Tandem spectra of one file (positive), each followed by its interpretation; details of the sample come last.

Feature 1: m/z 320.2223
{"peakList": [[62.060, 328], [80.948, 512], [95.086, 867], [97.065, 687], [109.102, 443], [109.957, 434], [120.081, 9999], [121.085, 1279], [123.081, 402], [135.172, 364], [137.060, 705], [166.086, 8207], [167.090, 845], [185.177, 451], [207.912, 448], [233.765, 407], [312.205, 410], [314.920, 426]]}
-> C19H29NO3, [M+H]+: Phe-C10:0 or an isomer (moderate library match). CCCCCCCCCC(=O)NC(Cc1ccccc1)C(=O)O. Retention 5.3 min.
Peak formulas, by exact mass: 166.086 C9H12NO2+; 120.081 C8H10N+; 109.102 C8H13+; 95.086 C7H11+

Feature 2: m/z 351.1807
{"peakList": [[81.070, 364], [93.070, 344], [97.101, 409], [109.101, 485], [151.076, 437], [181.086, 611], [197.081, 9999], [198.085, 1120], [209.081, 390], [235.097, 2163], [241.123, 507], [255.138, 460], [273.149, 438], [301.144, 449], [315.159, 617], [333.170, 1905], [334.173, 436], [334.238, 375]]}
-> Ion C19H27O6+, likely [M+H]+ of C19H26O6; structure open. (p = 0.81). Retention 4.7 min.
Peak formulas, by exact mass: 333.170 C19H25O5+ (loss of H2O); 315.159 C19H23O4+ (loss of 2 H2O); 301.144 C18H21O4+ (loss of CH6O2); 273.149 C17H21O3+ (loss of C2H6O3); 255.138 C17H19O2+ (loss of C2H8O4); 241.123 C16H17O2+; 235.097 C13H15O4+; 197.081 C10H13O4+; 181.086 C10H13O3+; 151.076 C9H11O2+; 109.101 C8H13+; 97.101 C7H13+

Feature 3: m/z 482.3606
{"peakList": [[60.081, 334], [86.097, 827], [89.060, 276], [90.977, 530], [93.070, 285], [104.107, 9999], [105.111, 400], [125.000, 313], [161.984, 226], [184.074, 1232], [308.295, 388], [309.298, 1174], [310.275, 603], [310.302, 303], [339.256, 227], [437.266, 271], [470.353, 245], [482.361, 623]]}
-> Ion C24H53NO6P+, likely [M+H]+ of C24H52NO6P; structure open. (p = 0.96). Retention 5.4 min.
Peak formulas, by exact mass: 482.361 precursor; 184.074 C5H15NO4P+; 104.107 C5H14NO+; 86.097 C5H12N+

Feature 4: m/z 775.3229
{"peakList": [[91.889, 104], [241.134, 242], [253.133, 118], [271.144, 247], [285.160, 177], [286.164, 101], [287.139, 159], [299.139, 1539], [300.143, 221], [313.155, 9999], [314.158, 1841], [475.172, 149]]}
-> The ion is C40H47N4O12+. (p = 0.97). Retention 4.5 min.
Peak formulas, by exact mass: 313.155 C18H21N2O3+; 299.139 C17H19N2O3+

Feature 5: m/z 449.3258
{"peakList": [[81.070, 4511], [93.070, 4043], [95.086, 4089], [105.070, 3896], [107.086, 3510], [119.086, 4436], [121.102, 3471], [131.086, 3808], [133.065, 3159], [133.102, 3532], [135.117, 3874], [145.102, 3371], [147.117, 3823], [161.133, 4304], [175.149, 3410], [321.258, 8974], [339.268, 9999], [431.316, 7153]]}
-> The ion is C27H45O5+. (p = 0.99). Retention 4.6 min.
Peak formulas, by exact mass: 431.316 C27H43O4+ (loss of H2O); 339.268 C24H35O+; 321.258 C24H33+; 175.149 C13H19+; 161.133 C12H17+; 147.117 C11H15+; 145.102 C11H13+; 135.117 C10H15+; 133.102 C10H13+; 133.065 C9H9O+; 131.086 C10H11+; 121.102 C9H13+; 119.086 C9H11+; 107.086 C8H11+; 105.070 C8H9+; 95.086 C7H11+; 93.070 C7H9+; 81.070 C6H9+

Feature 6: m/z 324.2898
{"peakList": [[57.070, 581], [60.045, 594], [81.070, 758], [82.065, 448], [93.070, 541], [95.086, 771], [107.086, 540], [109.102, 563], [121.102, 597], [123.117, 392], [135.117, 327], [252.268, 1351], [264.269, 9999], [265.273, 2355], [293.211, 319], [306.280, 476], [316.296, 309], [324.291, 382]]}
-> The ion is C20H38NO2+. Class: Sphingolipids. (p = 1.00). Retention 5.8 min.
Peak formulas, by exact mass: 324.291 precursor; 306.280 C20H36NO+ (loss of H2O); 264.269 C18H34N+ (loss of C2H4O2); 252.268 C17H34N+ (loss of C3H4O2); 121.102 C9H13+; 109.102 C8H13+; 107.086 C8H11+; 95.086 C7H11+; 93.070 C7H9+; 82.065 C5H8N+; 81.070 C6H9+; 60.045 C2H6NO+; 57.070 C4H9+

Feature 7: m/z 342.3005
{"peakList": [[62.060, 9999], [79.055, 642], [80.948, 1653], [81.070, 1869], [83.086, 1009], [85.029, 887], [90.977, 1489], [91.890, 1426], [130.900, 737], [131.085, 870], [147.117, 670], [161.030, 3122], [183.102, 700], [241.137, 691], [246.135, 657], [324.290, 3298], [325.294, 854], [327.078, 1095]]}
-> The ion is C20H40NO3+. (p = 0.99). Retention 5.4 min.
Peak formulas, by exact mass: 324.290 C20H38NO2+ (loss of H2O); 183.102 C10H15O3+; 147.117 C11H15+; 131.085 C10H11+; 85.029 C4H5O2+; 83.086 C6H11+; 81.070 C6H9+; 79.055 C6H7+; 62.060 C2H8NO+

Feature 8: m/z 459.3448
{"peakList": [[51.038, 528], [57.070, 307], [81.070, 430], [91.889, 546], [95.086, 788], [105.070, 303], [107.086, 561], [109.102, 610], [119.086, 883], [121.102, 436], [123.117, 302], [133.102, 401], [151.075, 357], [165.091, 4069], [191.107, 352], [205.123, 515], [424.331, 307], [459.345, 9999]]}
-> Ion C27H48NaO4+, likely [M+Na]+ of C27H48O4; structure open. Another ion of the same compound would help confirm this. (p = 0.91). Retention 4.9 min.
Peak formulas, by exact mass: 459.345 precursor; 205.123 C13H17O2+; 191.107 C12H15O2+; 165.091 C10H13O2+; 151.075 C9H11O2+; 133.102 C10H13+; 123.117 C9H15+; 121.102 C9H13+; 119.086 C9H11+; 109.102 C8H13+; 107.086 C8H11+; 105.070 C8H9+; 95.086 C7H11+; 81.070 C6H9+; 57.070 C4H9+

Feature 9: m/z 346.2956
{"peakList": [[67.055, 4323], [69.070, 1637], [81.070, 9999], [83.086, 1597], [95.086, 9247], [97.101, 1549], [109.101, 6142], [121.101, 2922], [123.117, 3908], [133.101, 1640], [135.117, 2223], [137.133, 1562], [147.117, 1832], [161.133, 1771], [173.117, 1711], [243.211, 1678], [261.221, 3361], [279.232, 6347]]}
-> Ion C19H40NO4+, likely [M+NH4]+ of C19H36O4; structure open. (p = 0.94). Retention 5.3 min.
Peak formulas, by exact mass: 279.232 C18H31O2+ (loss of CH9NO2); 261.221 C18H29O+ (loss of CH11NO3); 243.211 C18H27+; 173.117 C9H17O3+; 161.133 C12H17+; 147.117 C11H15+; 137.133 C10H17+; 135.117 C10H15+; 133.101 C10H13+; 123.117 C9H15+; 121.101 C9H13+; 109.101 C8H13+; 97.101 C7H13+; 95.086 C7H11+; 83.086 C6H11+; 81.070 C6H9+; 69.070 C5H9+; 67.055 C5H7+

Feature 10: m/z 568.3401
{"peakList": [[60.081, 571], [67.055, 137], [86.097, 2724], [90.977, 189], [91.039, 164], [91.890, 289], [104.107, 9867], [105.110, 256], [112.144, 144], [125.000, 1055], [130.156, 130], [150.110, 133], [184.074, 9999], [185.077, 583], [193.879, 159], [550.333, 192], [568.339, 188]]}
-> LPC 22:6, C30H50NO7P, [M+H]+; lysophosphatidylcholine by its class-specific fragments. Double-bond position and branching are not determined. Retention 5.1 min.
Peak formulas, by exact mass: 568.339 precursor; 184.074 C5H15NO4P+; 125.000 C2H6O4P+; 104.107 C5H14NO+; 86.097 C5H12N+; 60.081 C3H10N+

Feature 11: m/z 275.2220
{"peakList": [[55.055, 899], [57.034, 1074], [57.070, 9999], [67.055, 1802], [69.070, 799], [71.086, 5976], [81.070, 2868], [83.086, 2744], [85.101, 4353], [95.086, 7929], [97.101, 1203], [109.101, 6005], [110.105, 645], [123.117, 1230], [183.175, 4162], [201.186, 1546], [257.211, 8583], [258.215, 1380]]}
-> [M+H]+ of MG 12:0, C15H30O4. (p = 0.94). Retention 5.2 min.
Peak formulas, by exact mass: 257.211 C15H29O3+ (loss of H2O); 201.186 C12H25O2+ (loss of C3H6O2); 183.175 C12H23O+ (loss of C3H8O3); 123.117 C9H15+; 109.101 C8H13+; 97.101 C7H13+; 95.086 C7H11+; 85.101 C6H13+; 83.086 C6H11+; 81.070 C6H9+; 71.086 C5H11+; 69.070 C5H9+; 67.055 C5H7+; 57.070 C4H9+; 57.034 C3H5O+; 55.055 C4H7+

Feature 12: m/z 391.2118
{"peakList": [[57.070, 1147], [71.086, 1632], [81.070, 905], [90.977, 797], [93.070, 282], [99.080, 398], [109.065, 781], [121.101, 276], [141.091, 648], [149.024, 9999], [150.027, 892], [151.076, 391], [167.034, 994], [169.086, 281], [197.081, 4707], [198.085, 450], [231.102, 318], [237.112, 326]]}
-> The ion is C22H31O6+. Another ion of the same compound would help confirm this. (p = 0.91). Retention 5.8 min.
Peak formulas, by exact mass: 197.081 C10H13O4+; 167.034 C8H7O4+; 149.024 C8H5O3+; 141.091 C8H13O2+; 109.065 C7H9O+; 81.070 C6H9+; 71.086 C5H11+; 57.070 C4H9+

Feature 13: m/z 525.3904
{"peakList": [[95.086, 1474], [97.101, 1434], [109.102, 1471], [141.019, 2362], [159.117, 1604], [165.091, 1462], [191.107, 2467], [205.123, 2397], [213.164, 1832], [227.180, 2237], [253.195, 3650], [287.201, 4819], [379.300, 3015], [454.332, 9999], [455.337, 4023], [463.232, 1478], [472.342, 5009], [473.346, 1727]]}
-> Ion C29H53N2O6+, likely [M+NH4]+ of C29H49NO6; structure open. Class: Steroids and steroid derivatives. (p = 0.87). Retention 4.5 min.
Possible structures for C29H49NO6 [M+NH4]+ (probability): 0.13 CC(CCCC(C)C1CCC2C3C(O)CC4CC(O)CCC4(C)C3CC(O)C12C)C(=O)NCC(=O)O (in silico); 0.87 other
Peak formulas, by exact mass: 472.342 C29H46NO4+ (loss of 2 H2O + NH3); 454.332 C29H44NO3+ (loss of H9NO3); 379.300 C27H39O+; 287.201 C19H27O2+; 253.195 C19H25+; 227.180 C17H23+; 213.164 C16H21+; 205.123 C13H17O2+; 191.107 C12H15O2+; 165.091 C10H13O2+; 159.117 C12H15+; 141.019 C6H5O4+; 109.102 C8H13+; 97.101 C7H13+; 95.086 C7H11+

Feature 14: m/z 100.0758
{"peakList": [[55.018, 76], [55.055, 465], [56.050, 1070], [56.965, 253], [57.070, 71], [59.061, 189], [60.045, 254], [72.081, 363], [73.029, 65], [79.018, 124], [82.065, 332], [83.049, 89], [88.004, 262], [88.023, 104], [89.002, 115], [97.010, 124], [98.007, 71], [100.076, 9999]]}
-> The ion is C5H10NO+. (p = 1.00). Retention 9.8 min.
Peak formulas, by exact mass: 100.076 precursor; 83.049 C5H7O+ (loss of NH3); 82.065 C5H8N+ (loss of H2O); 72.081 C4H10N+ (loss of CO); 60.045 C2H6NO+ (loss of C3H4); 57.070 C4H9+ (loss of HNCO); 56.050 C3H6N+ (loss of C2H4O); 55.055 C4H7+ (loss of CH3NO); 55.018 C3H3O+ (loss of C2H7N)

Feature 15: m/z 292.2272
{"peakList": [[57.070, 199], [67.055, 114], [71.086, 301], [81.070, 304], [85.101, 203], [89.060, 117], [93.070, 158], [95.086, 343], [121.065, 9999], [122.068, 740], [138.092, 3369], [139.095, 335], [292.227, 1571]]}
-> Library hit: N-[2-(4-hydroxyphenyl)ethyl]decanamide; C18H29NO2; [M+H]+; CCCCCCCCCC(=O)NCCc1ccc(O)cc1. No standard was run, so an isomer is possible. Retention 5.0 min.
Peak formulas, by exact mass: 292.227 precursor; 138.092 C8H12NO+ (piece *NCCc1ccc(O)cc1); 121.065 C8H9O+ (piece *CCc1ccc(O)cc1); 95.086 C7H11+; 93.070 C7H9+; 85.101 C6H13+ (piece *CCCCCC); 81.070 C6H9+; 71.086 C5H11+ (piece *CCCCC); 67.055 C5H7+; 57.070 C4H9+ (piece *CCCC)

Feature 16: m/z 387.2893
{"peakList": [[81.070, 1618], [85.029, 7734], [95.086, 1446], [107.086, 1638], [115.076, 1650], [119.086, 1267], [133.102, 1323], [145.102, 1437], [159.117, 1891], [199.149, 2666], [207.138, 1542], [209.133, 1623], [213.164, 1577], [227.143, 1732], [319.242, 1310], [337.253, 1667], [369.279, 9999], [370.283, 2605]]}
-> The ion is C25H39O3+. (p = 1.00). Retention 4.9 min.
Peak formulas, by exact mass: 369.279 C25H37O2+ (loss of H2O); 337.253 C24H33O+ (loss of CH6O2); 319.242 C24H31+ (loss of CH8O3); 227.143 C16H19O+; 213.164 C16H21+; 209.133 C16H17+; 207.138 C13H19O2+; 199.149 C15H19+; 159.117 C12H15+; 145.102 C11H13+; 133.102 C10H13+; 119.086 C9H11+; 115.076 C6H11O2+; 107.086 C8H11+; 95.086 C7H11+; 85.029 C4H5O2+; 81.070 C6H9+

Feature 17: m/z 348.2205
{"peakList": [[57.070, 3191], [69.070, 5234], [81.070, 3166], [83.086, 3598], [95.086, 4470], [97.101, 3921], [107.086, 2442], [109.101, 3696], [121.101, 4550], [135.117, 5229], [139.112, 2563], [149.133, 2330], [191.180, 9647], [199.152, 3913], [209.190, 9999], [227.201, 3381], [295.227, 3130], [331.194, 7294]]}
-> The ion is C17H34NO4S+. (p = 0.99). Retention 4.4 min.
Peak formulas, by exact mass: 331.194 C17H31O4S+ (loss of NH3); 227.201 C14H27O2+; 209.190 C14H25O+; 199.152 C12H23S+; 191.180 C14H23+; 149.133 C11H17+; 139.112 C9H15O+; 135.117 C10H15+; 121.101 C9H13+; 109.101 C8H13+; 107.086 C8H11+; 97.101 C7H13+; 95.086 C7H11+; 83.086 C6H11+; 81.070 C6H9+; 69.070 C5H9+; 57.070 C4H9+

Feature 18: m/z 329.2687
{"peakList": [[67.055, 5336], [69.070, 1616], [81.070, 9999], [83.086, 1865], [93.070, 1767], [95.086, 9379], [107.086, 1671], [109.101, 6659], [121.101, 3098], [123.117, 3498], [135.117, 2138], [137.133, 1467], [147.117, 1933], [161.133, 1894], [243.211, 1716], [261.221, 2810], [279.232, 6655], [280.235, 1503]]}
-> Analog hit: FA 18:1;O methyl ester | [M+H-H2O]+ | delta +34.0055 | +H2O2. Ion formula C19H37O4+. Treat the relationship as a lead only. Retention 5.3 min.
Peak formulas, by exact mass: 279.232 C18H31O2+ (loss of CH6O2); 161.133 C12H17+; 147.117 C11H15+; 137.133 C10H17+; 135.117 C10H15+; 123.117 C9H15+; 121.101 C9H13+; 109.101 C8H13+; 107.086 C8H11+; 95.086 C7H11+; 93.070 C7H9+; 83.086 C6H11+; 81.070 C6H9+; 69.070 C5H9+; 67.055 C5H7+

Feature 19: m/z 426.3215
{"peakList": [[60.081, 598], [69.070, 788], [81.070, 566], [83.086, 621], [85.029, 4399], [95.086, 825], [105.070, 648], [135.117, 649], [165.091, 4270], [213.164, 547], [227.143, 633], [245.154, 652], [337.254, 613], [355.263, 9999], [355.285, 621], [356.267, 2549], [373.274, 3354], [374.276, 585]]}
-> [M+H]+ of CAR 17:2;O, C24H43NO5 (rule-based lipid annotation). The places of the oxygens and of any double bond are not determined. Retention 5.5 min.
Peak formulas, by exact mass: 373.274 C24H37O3+ (loss of 2 H2O + NH3); 355.285 C21H39O4+ (loss of C3H5NO); 355.263 C24H35O2+ (loss of H9NO3); 337.254 C24H33O+ (loss of H11NO4); 227.143 C16H19O+; 213.164 C16H21+; 165.091 C10H13O2+; 135.117 C10H15+; 105.070 C8H9+; 95.086 C7H11+; 85.029 C4H5O2+; 83.086 C6H11+; 81.070 C6H9+; 69.070 C5H9+; 60.081 C3H10N+

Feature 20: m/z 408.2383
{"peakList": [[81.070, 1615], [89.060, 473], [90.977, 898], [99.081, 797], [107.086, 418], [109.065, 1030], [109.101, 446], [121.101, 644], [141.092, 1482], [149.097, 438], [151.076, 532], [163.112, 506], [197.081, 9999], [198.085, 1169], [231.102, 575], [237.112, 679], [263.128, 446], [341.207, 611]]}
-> Ion C22H34NO6+, likely [M+NH4]+ of C22H30O6; structure open. (p = 1.00). Retention 5.8 min.
Possible structures for C22H30O6 [M+NH4]+ (probability): 0.30 Neoquassin, COC1=CC(C)C2CC3OC(O)CC4C(C)=C(OC)C(=O)C(C2(C)C1=O)C34C; 0.09 COC1=C(OC)C(=O)C(CC=C(C)CCC=CCCCCC(=O)O)=C(C)C1=O; 0.04 COC1=CCC2CC3OC(OC)CC4C(C)=C(OC)C(=O)C(C2(C)C1=O)C34C; 0.57 other
Peak formulas, by exact mass: 263.128 C15H19O4+; 237.112 C13H17O4+; 231.102 C14H15O3+; 197.081 C10H13O4+; 163.112 C11H15O+; 151.076 C9H11O2+; 149.097 C10H13O+; 141.092 C8H13O2+; 121.101 C9H13+; 109.101 C8H13+; 109.065 C7H9O+; 107.086 C8H11+; 99.081 C6H11O+; 81.070 C6H9+

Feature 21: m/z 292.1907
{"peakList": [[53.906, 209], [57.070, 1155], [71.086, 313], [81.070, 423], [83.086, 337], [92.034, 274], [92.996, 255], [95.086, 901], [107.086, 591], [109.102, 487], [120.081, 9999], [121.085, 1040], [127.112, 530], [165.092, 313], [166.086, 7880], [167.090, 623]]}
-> Phe-C8:0, C17H25NO3, [M+H]+, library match (level 2). SMILES C(CCCC)CCC(=O)NC(Cc1ccccc1)C(=O)O. Retention 4.7 min.
Peak formulas, by exact mass: 166.086 C9H12NO2+ (piece *NC(Cc1ccccc1)C(=O)O); 127.112 C8H15O+ (piece *C(=O)CCCCCCC); 120.081 C8H10N+ phenylalanine immonium; 109.102 C8H13+; 57.070 C4H9+ (piece *CCCC)

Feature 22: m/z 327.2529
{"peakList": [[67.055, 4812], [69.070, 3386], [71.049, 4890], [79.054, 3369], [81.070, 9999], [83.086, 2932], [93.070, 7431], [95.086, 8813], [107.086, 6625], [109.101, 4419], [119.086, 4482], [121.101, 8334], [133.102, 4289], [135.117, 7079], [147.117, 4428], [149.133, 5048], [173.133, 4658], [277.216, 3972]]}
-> Ion C19H35O4+, likely [M+H]+ of C19H34O4; structure open. (p = 0.80). Retention 5.2 min.
Peak formulas, by exact mass: 277.216 C18H29O2+ (loss of CH6O2); 173.133 C13H17+; 149.133 C11H17+; 147.117 C11H15+; 135.117 C10H15+; 133.102 C10H13+; 121.101 C9H13+; 119.086 C9H11+; 109.101 C8H13+; 107.086 C8H11+; 95.086 C7H11+; 93.070 C7H9+; 83.086 C6H11+; 81.070 C6H9+; 79.054 C6H7+; 71.049 C4H7O+; 69.070 C5H9+; 67.055 C5H7+

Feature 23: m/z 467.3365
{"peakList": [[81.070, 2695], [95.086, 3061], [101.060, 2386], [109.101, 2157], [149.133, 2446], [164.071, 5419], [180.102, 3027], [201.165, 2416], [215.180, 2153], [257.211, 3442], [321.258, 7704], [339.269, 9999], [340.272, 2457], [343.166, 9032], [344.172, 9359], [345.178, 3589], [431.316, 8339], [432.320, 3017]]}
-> Ion C27H47O6+, likely [M+H]+ of C27H46O6; structure open. (p = 0.94). Retention 4.6 min.
Possible structures for C27H46O6 [M+H]+ (probability): 0.07 CC(CCC(=O)OCC(O)CO)C1CCC2C3C(O)CC4CC(O)CCC4(C)C3CCC12C (in silico); 0.05 CC(CCC(=O)OCC(O)CO)C1CCC2C3CC(O)C4CC(O)CCC4(C)C3CCC12C (in silico); 0.88 other
Peak formulas, by exact mass: 431.316 C27H43O4+ (loss of 2 H2O); 339.269 C24H35O+; 321.258 C24H33+; 257.211 C15H29O3+; 215.180 C16H23+; 201.165 C15H21+; 149.133 C11H17+; 109.101 C8H13+; 101.060 C5H9O2+; 95.086 C7H11+; 81.070 C6H9+

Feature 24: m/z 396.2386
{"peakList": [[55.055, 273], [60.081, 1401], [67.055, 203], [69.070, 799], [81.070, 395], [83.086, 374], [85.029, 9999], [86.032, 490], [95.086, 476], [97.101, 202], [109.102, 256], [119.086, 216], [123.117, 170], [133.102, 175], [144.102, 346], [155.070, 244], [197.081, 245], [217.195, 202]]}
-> Lipid: CAR 14:4;O2 (C21H33NO6, [M+H]+). The places of the oxygens and of any double bond are not determined. Retention 4.8 min.
Peak formulas, by exact mass: 95.086 C7H11+; 85.029 C4H5O2+; 69.070 C5H9+; 60.081 C3H10N+

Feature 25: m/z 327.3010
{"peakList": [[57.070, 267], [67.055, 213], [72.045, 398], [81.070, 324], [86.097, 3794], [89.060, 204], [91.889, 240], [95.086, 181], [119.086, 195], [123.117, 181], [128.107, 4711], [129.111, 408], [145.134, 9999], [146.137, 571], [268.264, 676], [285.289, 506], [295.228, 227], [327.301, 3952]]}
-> Ion C19H39N2O2+, likely [M+H]+ of C19H38N2O2; structure open. (p = 0.97). Retention 5.1 min.
Possible structures for C19H38N2O2 [M+H]+ (probability): 0.21 CCCCCCCCCCCC(=O)NCCCCCNC(C)=O (in silico); 0.79 other
Peak formulas, by exact mass: 327.301 precursor; 268.264 C17H34NO+ (loss of C2H5NO); 145.134 C7H17N2O+; 128.107 C7H14NO+; 86.097 C5H12N+

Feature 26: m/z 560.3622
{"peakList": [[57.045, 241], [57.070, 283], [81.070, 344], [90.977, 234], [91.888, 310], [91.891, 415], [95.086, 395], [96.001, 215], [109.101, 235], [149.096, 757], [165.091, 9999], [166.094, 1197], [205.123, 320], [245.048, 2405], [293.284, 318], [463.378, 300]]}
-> Ion C29H54NO7S+, likely [M+NH4]+ of C29H50O7S; structure open. Class: Prenol lipids. (p = 0.96). Retention 5.3 min.
Peak formulas, by exact mass: 245.048 C10H13O5S+; 165.091 C10H13O2+; 149.096 C10H13O+

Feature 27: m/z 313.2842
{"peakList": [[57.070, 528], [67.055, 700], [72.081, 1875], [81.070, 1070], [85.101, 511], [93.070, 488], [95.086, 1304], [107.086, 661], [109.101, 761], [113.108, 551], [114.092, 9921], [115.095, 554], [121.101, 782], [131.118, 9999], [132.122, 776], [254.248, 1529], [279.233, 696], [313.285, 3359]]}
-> The ion is C18H37N2O2+. (p = 0.97). Retention 4.9 min.
Peak formulas, by exact mass: 313.285 precursor; 254.248 C16H32NO+ (loss of C2H5NO); 131.118 C6H15N2O+; 121.101 C9H13+; 114.092 C6H12NO+; 113.108 C6H13N2+; 109.101 C8H13+; 107.086 C8H11+; 95.086 C7H11+; 93.070 C7H9+; 85.101 C6H13+; 81.070 C6H9+; 72.081 C4H10N+; 67.055 C5H7+; 57.070 C4H9+

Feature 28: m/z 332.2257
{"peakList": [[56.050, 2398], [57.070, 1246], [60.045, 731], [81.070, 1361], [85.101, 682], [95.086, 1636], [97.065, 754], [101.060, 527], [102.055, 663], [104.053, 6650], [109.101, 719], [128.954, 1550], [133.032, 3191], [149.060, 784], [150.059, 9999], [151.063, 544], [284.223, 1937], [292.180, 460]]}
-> Tentative: Met-C12:0 (C17H33NO3S, [M+H]+), CCCCCCCCCCCC(=O)NC(CCSC)C(=O)O, or a close isomer. Chain isomers are possible. Retention 5.5 min.
Peak formulas, by exact mass: 284.223 C16H30NO3+ (loss of CH4S); 150.059 C5H12NO2S+; 133.032 C5H9O2S+; 109.101 C8H13+; 104.053 C4H10NS+; 102.055 C4H8NO2+; 95.086 C7H11+; 85.101 C6H13+; 81.070 C6H9+; 57.070 C4H9+; 56.050 C3H6N+

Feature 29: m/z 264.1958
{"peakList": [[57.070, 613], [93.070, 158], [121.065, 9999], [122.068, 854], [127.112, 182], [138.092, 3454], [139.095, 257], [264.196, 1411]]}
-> Level 2: C16H25NO2 | [M+H]+ | CCCCCCCC(=O)NCCc1ccc(O)cc1 Stereochemistry is not determined. Retention 4.4 min.
Peak formulas, by exact mass: 264.196 precursor; 138.092 C8H12NO+; 127.112 C8H15O+; 121.065 C8H9O+; 93.070 C7H9+; 57.070 C4H9+ (piece *CCCC)

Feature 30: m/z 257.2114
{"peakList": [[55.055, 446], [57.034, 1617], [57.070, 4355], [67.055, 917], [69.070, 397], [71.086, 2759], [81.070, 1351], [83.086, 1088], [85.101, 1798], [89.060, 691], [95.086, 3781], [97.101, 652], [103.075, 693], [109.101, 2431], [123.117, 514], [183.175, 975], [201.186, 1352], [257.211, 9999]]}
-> The ion is C15H29O3+. (p = 1.00). Retention 5.2 min.
Peak formulas, by exact mass: 257.211 precursor; 201.186 C12H25O2+ (loss of C3H4O); 183.175 C12H23O+ (loss of C3H6O2); 123.117 C9H15+; 109.101 C8H13+; 103.075 C5H11O2+; 97.101 C7H13+; 95.086 C7H11+; 85.101 C6H13+; 83.086 C6H11+; 81.070 C6H9+; 71.086 C5H11+; 69.070 C5H9+; 67.055 C5H7+; 57.070 C4H9+; 57.034 C3H5O+; 55.055 C4H7+

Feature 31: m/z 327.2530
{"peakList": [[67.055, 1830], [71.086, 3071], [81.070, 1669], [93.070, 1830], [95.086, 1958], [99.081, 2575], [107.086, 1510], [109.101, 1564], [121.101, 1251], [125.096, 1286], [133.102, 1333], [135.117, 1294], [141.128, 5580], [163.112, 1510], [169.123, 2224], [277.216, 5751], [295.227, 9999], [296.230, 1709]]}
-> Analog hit: FA 18:1;O methyl ester | [M+H-H2O]+ | delta +31.9898 | +O2. Ion formula C19H35O4+. Treat the relationship as a lead only. Retention 4.8 min.
Peak formulas, by exact mass: 295.227 C18H31O3+ (loss of CH4O); 277.216 C18H29O2+ (loss of CH6O2); 169.123 C10H17O2+; 135.117 C10H15+; 133.102 C10H13+; 125.096 C8H13O+; 121.101 C9H13+; 109.101 C8H13+; 107.086 C8H11+; 95.086 C7H11+; 93.070 C7H9+; 81.070 C6H9+; 71.086 C5H11+; 67.055 C5H7+

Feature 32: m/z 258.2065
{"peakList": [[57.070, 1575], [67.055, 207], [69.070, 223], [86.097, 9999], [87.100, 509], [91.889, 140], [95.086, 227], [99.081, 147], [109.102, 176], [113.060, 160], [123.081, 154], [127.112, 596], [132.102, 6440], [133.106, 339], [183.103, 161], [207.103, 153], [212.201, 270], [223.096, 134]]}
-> [M+H]+, C14H27NO3, CCCCCCCC(=O)NC(CC(C)C)C(=O)O, Leu-C8:0 [level 2] Stereochemistry is not determined. Retention 4.6 min.
Peak formulas, by exact mass: 212.201 C13H26NO+ (loss of CH2O2); 132.102 C6H14NO2+; 127.112 C8H15O+; 109.102 C8H13+; 86.097 C5H12N+; 69.070 C5H9+; 67.055 C5H7+; 57.070 C4H9+

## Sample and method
Organism or sample type: Homo sapiens
MS platform: Q Exactive
Preparation in this study: Fecal samples analysed by untargeted LC-MS on a Q Exactive.
Study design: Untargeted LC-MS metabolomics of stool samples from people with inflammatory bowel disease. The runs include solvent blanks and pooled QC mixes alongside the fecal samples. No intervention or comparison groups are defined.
Clinical group: inflammatory bowel disease
Material: feces
Study: IBD Stool Samples Metabolomics
Repository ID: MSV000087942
